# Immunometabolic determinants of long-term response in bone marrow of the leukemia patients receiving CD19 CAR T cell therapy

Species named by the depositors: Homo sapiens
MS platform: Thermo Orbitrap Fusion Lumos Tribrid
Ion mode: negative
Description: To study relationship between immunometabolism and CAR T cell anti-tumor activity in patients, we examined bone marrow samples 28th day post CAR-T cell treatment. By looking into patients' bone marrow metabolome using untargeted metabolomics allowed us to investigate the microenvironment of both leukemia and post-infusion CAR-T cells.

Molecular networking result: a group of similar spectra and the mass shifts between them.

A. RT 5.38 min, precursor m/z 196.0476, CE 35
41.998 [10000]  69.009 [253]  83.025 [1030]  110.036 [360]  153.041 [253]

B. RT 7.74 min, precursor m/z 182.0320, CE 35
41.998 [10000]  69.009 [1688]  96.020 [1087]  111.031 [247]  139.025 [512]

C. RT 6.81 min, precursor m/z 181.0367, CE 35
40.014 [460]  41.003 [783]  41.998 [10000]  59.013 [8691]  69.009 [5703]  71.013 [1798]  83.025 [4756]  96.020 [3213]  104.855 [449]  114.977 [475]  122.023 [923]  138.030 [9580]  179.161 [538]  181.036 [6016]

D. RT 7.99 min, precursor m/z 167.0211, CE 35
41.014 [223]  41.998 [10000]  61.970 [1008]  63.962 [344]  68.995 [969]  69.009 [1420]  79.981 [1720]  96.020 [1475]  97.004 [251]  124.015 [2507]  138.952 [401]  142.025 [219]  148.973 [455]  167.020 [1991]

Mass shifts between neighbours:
B - C: 0.995 (+N -CH)
A - B: 14.016 (+CH2)
B - D: 15.011 (+HN)

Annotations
C: Characteristic ions: 41.998 cyanate. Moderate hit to 1-methyluric acid, Cn1c(=O)[nH]c2[nH]c(=O)[nH]c2c1=O; C6H6N4O3 as [M-H]-. The formula is firmer than the structure.
B: Main product ions: 139.025 C4H3N4O2-, 96.020 C3H2N3O-, 41.998 CNO-. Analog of 3-methyluric acid (Cn1c(=O)[nH]c(=O)c2[nH]c(=O)[nH]c21); mass difference +0.9952, +N -CH. 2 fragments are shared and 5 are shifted. Formula C5H5N5O3, [M-H]-. The link is tentative.
A: Tentative composition C6H6N5O3-.
D: [M-H]- of C5H4N4O3. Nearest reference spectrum Uric acid, Oc1nc(O)c2nc(O)[nH]c2n1; the fit is partial, so an isomer is as likely. Belongs to Organoheterocyclic compounds / Imidazopyrimidines.
